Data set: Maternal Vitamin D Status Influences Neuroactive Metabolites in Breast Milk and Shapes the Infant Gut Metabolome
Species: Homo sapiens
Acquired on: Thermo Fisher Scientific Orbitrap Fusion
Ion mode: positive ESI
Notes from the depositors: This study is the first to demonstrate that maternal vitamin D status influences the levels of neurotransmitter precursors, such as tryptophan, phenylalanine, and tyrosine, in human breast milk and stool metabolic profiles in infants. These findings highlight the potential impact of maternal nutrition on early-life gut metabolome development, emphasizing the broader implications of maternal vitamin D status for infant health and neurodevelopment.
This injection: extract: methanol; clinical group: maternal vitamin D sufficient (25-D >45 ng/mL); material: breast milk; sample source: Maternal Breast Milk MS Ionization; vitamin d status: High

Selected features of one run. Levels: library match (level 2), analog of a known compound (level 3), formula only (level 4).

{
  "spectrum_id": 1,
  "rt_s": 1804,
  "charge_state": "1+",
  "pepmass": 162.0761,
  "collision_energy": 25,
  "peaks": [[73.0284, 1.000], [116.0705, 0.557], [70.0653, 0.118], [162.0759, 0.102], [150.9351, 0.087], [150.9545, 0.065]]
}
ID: Composition C6H12NO4+; not identified further.
Assigned peaks: 70.0653: C4H8N+; 73.0284: C3H5O2+; 116.0705: C5H10NO2+; 162.0759: precursor

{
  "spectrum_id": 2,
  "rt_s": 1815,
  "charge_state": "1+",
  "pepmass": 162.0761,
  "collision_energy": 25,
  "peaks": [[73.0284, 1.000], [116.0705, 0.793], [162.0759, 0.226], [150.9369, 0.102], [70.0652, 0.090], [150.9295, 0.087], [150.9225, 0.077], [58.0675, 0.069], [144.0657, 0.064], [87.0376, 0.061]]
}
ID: Composition C6H12NO4+; not identified further.
Assigned peaks: 70.0652: C4H8N+; 73.0284: C3H5O2+; 116.0705: C5H10NO2+; 144.0657: C6H10NO3+; 162.0759: precursor

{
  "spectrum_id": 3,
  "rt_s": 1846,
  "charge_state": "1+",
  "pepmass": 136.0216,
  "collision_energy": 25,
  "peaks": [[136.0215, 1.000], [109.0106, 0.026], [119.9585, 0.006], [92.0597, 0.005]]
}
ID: Composition C7H6NS+; not identified further.
Assigned peaks: 109.0106: C6H5S+; 136.0215: precursor

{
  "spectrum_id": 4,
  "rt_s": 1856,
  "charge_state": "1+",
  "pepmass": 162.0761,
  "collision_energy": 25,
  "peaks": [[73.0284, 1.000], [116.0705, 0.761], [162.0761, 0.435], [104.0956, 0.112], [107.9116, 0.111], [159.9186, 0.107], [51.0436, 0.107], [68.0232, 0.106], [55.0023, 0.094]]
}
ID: Composition C6H12NO4+; not identified further.
Assigned peaks: 73.0284: C3H5O2+; 116.0705: C5H10NO2+; 162.0761: precursor

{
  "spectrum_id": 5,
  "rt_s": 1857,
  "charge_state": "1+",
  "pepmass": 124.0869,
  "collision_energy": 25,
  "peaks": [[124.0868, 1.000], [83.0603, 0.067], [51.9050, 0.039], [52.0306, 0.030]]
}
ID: Composition C6H10N3+; not identified further.
Assigned peaks: 83.0603: C4H7N2+; 124.0868: precursor

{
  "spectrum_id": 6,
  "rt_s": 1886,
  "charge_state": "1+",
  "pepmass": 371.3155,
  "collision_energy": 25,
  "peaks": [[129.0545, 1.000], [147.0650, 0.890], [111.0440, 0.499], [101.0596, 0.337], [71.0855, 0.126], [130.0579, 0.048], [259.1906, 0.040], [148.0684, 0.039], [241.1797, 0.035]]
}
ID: Di(2-ethylhexyl) adipate, C22H42O4, [M+H]+, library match (level 2). SMILES CCCCC(CC)COC(=O)CCCCC(=O)OCC(CC)CCCC.
Assigned peaks: 71.0855: C5H11+; 101.0596: C5H9O2+; 111.0440: C6H7O2+; 129.0545: C6H9O3+; 147.0650: C6H11O4+; 241.1797: C14H25O3+ (piece *C(=O)CCCCC(=O)OCC(CC)CCCC); 259.1906: C14H27O4+ (piece *OC(=O)CCCCC(=O)OCC(CC)CCCC)

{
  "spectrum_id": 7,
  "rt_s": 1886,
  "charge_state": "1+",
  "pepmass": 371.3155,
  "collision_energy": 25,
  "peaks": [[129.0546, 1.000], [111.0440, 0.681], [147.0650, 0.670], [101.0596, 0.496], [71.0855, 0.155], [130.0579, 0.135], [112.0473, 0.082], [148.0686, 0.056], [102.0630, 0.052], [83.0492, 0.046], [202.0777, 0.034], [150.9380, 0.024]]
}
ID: Neutral formula C22H42O4 ([M+H]+); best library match Di(2-ethylhexyl) adipate, SMILES CCCCC(CC)COC(=O)CCCCC(=O)OCC(CC)CCCC.
Assigned peaks: 71.0855: C5H11+; 83.0492: C5H7O+; 101.0596: C5H9O2+; 111.0440: C6H7O2+; 129.0546: C6H9O3+; 147.0650: C6H11O4+

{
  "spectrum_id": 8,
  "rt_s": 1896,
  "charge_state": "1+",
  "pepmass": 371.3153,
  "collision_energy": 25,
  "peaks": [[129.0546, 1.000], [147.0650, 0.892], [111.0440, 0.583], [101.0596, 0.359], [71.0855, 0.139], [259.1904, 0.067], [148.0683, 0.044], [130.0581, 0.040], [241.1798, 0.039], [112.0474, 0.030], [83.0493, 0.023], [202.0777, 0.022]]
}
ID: Level 2: Di(2-ethylhexyl) adipate | C22H42O4 | [M+H]+ | CCCCC(CC)COC(=O)CCCCC(=O)OCC(CC)CCCC.
Assigned peaks: 71.0855: C5H11+; 83.0493: C5H7O+; 101.0596: C5H9O2+; 111.0440: C6H7O2+; 129.0546: C6H9O3+; 147.0650: C6H11O4+; 241.1798: C14H25O3+ (piece *C(=O)CCCCC(=O)OCC(CC)CCCC); 259.1904: C14H27O4+ (piece *OC(=O)CCCCC(=O)OCC(CC)CCCC)

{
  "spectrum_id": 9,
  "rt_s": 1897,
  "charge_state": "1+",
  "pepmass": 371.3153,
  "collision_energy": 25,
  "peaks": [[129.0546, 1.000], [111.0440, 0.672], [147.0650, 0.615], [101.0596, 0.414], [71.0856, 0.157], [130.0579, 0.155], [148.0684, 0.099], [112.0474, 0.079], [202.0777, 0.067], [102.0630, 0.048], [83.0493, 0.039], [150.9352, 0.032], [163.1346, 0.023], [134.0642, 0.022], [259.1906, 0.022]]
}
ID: Level 3: C22H42O4 | [M+H]+ | Di(2-ethylhexyl) adipate or isomer | CCCCC(CC)COC(=O)CCCCC(=O)OCC(CC)CCCC.
Assigned peaks: 71.0856: C5H11+; 83.0493: C5H7O+; 101.0596: C5H9O2+; 111.0440: C6H7O2+; 129.0546: C6H9O3+; 147.0650: C6H11O4+; 259.1906: C14H27O4+

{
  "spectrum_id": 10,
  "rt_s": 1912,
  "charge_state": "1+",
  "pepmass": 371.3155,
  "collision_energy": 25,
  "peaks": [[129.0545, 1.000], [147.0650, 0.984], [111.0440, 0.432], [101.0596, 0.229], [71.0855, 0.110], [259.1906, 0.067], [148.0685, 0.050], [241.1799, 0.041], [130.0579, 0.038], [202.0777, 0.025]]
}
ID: Di(2-ethylhexyl) adipate, C22H42O4, [M+H]+, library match (level 2). SMILES CCCCC(CC)COC(=O)CCCCC(=O)OCC(CC)CCCC.
Assigned peaks: 71.0855: C5H11+; 101.0596: C5H9O2+; 111.0440: C6H7O2+; 129.0545: C6H9O3+; 147.0650: C6H11O4+; 241.1799: C14H25O3+ (piece *C(=O)CCCCC(=O)OCC(CC)CCCC); 259.1906: C14H27O4+ (piece *OC(=O)CCCCC(=O)OCC(CC)CCCC)

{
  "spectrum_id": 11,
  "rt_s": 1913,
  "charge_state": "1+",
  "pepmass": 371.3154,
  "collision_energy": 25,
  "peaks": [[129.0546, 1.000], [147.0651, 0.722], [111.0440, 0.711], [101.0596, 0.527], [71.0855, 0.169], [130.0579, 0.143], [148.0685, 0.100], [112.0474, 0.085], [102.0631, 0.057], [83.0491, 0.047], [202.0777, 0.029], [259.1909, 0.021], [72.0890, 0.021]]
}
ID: Neutral formula C22H42O4 ([M+H]+); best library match Di(2-ethylhexyl) adipate, SMILES CCCCC(CC)COC(=O)CCCCC(=O)OCC(CC)CCCC.
Assigned peaks: 71.0855: C5H11+; 83.0491: C5H7O+; 101.0596: C5H9O2+; 111.0440: C6H7O2+; 129.0546: C6H9O3+; 147.0651: C6H11O4+; 259.1909: C14H27O4+ (piece *OC(=O)CCCCC(=O)OCC(CC)CCCC)

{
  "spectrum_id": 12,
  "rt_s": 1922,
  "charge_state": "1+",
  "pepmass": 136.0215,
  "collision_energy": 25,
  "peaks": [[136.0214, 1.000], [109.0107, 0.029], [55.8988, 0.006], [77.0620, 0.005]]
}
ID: Composition C7H6NS+; not identified further.
Assigned peaks: 109.0107: C6H5S+; 136.0214: precursor

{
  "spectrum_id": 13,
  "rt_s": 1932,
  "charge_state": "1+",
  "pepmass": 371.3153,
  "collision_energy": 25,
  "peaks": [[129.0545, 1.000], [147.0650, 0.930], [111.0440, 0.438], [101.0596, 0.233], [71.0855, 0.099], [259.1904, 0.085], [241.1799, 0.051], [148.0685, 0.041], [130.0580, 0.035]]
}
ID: Neutral formula C22H42O4 ([M+H]+); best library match Di(2-ethylhexyl) adipate, SMILES CCCCC(CC)COC(=O)CCCCC(=O)OCC(CC)CCCC.
Assigned peaks: 71.0855: C5H11+; 101.0596: C5H9O2+; 111.0440: C6H7O2+; 129.0545: C6H9O3+; 147.0650: C6H11O4+; 241.1799: C14H25O3+ (piece *C(=O)CCCCC(=O)OCC(CC)CCCC); 259.1904: C14H27O4+ (piece *OC(=O)CCCCC(=O)OCC(CC)CCCC)

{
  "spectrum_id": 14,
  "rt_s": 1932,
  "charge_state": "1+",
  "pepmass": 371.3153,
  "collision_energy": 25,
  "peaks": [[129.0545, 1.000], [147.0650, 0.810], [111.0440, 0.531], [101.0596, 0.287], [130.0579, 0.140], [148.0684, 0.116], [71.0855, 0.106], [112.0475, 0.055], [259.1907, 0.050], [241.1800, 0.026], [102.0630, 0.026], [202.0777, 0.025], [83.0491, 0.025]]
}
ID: [M+H]+ of C22H42O4. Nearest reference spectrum Di(2-ethylhexyl) adipate, CCCCC(CC)COC(=O)CCCCC(=O)OCC(CC)CCCC; the fit is partial, so an isomer is as likely.
Assigned peaks: 71.0855: C5H11+; 83.0491: C5H7O+; 101.0596: C5H9O2+; 111.0440: C6H7O2+; 129.0545: C6H9O3+; 147.0650: C6H11O4+; 241.1800: C14H25O3+; 259.1907: C14H27O4+

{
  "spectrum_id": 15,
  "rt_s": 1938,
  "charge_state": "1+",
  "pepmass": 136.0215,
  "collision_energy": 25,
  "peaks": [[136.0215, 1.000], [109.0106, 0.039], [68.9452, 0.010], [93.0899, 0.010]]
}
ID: Composition C7H6NS+; not identified further.
Assigned peaks: 109.0106: C6H5S+; 136.0215: precursor

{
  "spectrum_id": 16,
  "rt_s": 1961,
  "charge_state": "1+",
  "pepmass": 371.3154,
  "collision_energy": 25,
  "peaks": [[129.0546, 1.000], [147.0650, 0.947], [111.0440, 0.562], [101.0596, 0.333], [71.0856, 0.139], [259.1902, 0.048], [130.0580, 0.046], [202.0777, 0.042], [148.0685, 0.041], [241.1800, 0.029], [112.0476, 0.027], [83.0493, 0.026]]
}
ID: Di(2-ethylhexyl) adipate, C22H42O4, [M+H]+, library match (level 2). SMILES CCCCC(CC)COC(=O)CCCCC(=O)OCC(CC)CCCC.
Assigned peaks: 71.0856: C5H11+; 101.0596: C5H9O2+; 111.0440: C6H7O2+; 129.0546: C6H9O3+; 147.0650: C6H11O4+; 241.1800: C14H25O3+ (piece *C(=O)CCCCC(=O)OCC(CC)CCCC); 259.1902: C14H27O4+ (piece *OC(=O)CCCCC(=O)OCC(CC)CCCC)

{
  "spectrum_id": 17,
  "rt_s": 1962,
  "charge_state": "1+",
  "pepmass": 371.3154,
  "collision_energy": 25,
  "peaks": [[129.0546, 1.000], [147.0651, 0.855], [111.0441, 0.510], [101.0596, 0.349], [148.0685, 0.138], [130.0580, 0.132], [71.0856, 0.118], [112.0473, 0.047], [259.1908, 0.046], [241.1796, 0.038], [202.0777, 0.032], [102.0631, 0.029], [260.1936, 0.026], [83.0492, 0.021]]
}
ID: Tentative: Di(2-ethylhexyl) adipate (C22H42O4, [M+H]+), CCCCC(CC)COC(=O)CCCCC(=O)OCC(CC)CCCC, or a close isomer.
Assigned peaks: 71.0856: C5H11+; 101.0596: C5H9O2+; 111.0441: C6H7O2+; 129.0546: C6H9O3+; 147.0651: C6H11O4+; 241.1796: C14H25O3+; 259.1908: C14H27O4+

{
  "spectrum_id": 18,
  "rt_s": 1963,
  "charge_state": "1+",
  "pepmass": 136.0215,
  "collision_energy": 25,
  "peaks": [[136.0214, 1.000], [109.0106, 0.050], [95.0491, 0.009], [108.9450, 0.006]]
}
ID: Composition C7H6NS+; not identified further.
Assigned peaks: 109.0106: C6H5S+; 136.0214: precursor

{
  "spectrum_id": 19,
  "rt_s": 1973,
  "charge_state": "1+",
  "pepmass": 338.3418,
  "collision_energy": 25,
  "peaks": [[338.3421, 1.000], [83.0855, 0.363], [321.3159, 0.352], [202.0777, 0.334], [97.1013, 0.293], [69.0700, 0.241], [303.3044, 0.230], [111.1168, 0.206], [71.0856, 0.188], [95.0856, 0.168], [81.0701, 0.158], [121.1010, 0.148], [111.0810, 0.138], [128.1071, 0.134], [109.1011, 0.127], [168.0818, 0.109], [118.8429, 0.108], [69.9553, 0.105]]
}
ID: Lipid FA 22:1 amide (C22H43NO, [M+H]+); chains and positions are not fixed.
Assigned peaks: 69.0700: C5H9+; 71.0856: C5H11+; 81.0701: C6H9+; 83.0855: C6H11+; 95.0856: C7H11+; 97.1013: C7H13+; 109.1011: C8H13+; 111.0810: C7H11O+; 111.1168: C8H15+; 121.1010: C9H13+; 128.1071: C7H14NO+; 303.3044: C22H39+; 321.3159: C22H41O+; 338.3421: precursor

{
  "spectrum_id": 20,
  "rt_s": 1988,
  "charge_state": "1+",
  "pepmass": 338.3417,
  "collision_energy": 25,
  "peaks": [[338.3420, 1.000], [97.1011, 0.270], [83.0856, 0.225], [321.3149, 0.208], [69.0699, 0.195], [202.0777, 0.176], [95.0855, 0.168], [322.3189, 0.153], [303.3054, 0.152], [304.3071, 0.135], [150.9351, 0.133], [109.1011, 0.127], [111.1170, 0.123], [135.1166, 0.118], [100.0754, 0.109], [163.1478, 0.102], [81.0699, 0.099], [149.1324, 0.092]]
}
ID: C22H44NO+; most likely C22H43NO as [M+H]+. No structure assigned.
Assigned peaks: 69.0699: C5H9+; 81.0699: C6H9+; 83.0856: C6H11+; 95.0855: C7H11+; 97.1011: C7H13+; 100.0754: C5H10NO+; 109.1011: C8H13+; 111.1170: C8H15+; 135.1166: C10H15+; 149.1324: C11H17+; 163.1478: C12H19+; 303.3054: C22H39+; 321.3149: C22H41O+; 338.3420: precursor
